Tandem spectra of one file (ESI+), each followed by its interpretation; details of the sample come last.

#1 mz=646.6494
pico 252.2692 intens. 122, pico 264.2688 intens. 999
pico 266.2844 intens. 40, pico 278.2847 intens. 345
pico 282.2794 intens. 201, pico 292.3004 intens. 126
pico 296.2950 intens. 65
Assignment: Level 3: Cer 43:1;O2 | C43H85NO3 | [M+H-H2O]+. Observed at 25.7 min.
Fragment ions: m/z 296.2950 C19H38NO+; m/z 292.3004 C20H38N+; m/z 282.2794 C18H36NO+; m/z 278.2847 C19H36N+; m/z 266.2844 C18H36N+; m/z 264.2688 C18H34N+; m/z 252.2692 C17H34N+

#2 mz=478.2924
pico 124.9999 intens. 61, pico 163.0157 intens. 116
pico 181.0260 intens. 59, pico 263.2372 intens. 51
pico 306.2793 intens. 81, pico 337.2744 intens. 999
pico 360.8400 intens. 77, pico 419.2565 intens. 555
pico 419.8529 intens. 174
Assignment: Level 3: LPE 18:2 | C23H44NO7P | [M+H]+. Observed at 7.2 min.
Fragment ions: m/z 419.2565 C21H40O6P+; m/z 337.2744 C21H37O3+; m/z 306.2793 C20H36NO+; m/z 263.2372 C18H31O+; m/z 181.0260 C5H10O5P+; m/z 163.0157 C5H8O4P+

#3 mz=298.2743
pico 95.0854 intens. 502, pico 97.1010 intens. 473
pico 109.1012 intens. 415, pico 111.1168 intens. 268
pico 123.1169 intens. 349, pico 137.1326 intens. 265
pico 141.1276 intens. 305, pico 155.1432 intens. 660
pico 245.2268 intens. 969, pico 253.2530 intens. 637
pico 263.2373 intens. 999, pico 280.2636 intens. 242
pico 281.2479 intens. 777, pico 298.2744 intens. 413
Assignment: The ion is C18H36NO2+. Class: Fatty Acyls. (p = 1.00). Observed at 6.7 min.
Fragment ions: m/z 298.2744 C18H36NO2+ precursor; m/z 281.2479 C18H33O2+; m/z 280.2636 C18H34NO+; m/z 263.2373 C18H31O+; m/z 253.2530 C17H33O+; m/z 245.2268 C18H29+; m/z 155.1432 C10H19O+; m/z 141.1276 C9H17O+; m/z 137.1326 C10H17+; m/z 123.1169 C9H15+; m/z 111.1168 C8H15+; m/z 109.1012 C8H13+; m/z 97.1010 C7H13+; m/z 95.0854 C7H11+
Candidates for C18H35NO2 [M+H]+, with the chance of each: CCCCCCCCCC(=O)CCCCCCCC(N)=O (in silico), p=0.13; 10-oxooctadecanamide, CCCCCCCCC(=O)CCCCCCCCC(N)=O, p=0.03; not listed, p=0.84

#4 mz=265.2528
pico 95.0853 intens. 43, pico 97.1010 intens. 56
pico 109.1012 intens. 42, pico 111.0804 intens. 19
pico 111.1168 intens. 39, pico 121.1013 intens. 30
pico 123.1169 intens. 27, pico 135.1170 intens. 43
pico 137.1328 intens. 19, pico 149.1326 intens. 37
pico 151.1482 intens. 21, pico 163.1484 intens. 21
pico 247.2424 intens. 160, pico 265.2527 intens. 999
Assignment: The ion is C18H33O+. Class: Fatty Acyls. (p = 1.00). Observed at 9.7 min.
Fragment ions: m/z 265.2527 C18H33O+ precursor; m/z 247.2424 C18H31+; m/z 163.1484 C12H19+; m/z 151.1482 C11H19+; m/z 149.1326 C11H17+; m/z 137.1328 C10H17+; m/z 135.1170 C10H15+; m/z 123.1169 C9H15+; m/z 121.1013 C9H13+; m/z 111.1168 C8H15+; m/z 111.0804 C7H11O+; m/z 109.1012 C8H13+; m/z 97.1010 C7H13+; m/z 95.0853 C7H11+

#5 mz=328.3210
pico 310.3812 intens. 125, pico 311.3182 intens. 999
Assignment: The ion is C20H42NO2+. (p = 0.99). Observed at 11.1 min.
Candidates for C20H41NO2 [M+H]+, with the chance of each: N,N-Dimethylsphingosine, CCCCCCCCCCCCCC=CC(O)C(CO)N(C)C, p=0.23; 6-(tetradecylamino)hexanoic acid, CCCCCCCCCCCCCCNCCCCCC(=O)O, p=0.04; not listed, p=0.73

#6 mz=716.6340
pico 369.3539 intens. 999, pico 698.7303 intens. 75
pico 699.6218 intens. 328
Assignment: CE 22:5, C49H78O2, [M+NH4]+; cholesteryl ester by its class-specific fragments. Observed at 28.5 min.

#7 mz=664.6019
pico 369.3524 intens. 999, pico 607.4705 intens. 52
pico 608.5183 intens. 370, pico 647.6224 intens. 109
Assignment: Lipid: CE 18:3 (C45H74O2, [M+NH4]+). Observed at 28.1 min.
Fragment ions: m/z 369.3524 C27H45+

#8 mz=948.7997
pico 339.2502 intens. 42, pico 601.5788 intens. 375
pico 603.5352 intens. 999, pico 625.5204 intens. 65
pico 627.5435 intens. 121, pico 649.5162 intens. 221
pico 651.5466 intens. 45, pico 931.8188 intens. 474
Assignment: The ion is C61H106NO6+. Class: Glycerolipids. (p = 1.00). Observed at 27.5 min.
Fragment ions: m/z 625.5204 C41H69O4+; m/z 603.5352 C39H71O4+

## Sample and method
Species: Homo sapiens
Instrument: LTQ Velos ETD
This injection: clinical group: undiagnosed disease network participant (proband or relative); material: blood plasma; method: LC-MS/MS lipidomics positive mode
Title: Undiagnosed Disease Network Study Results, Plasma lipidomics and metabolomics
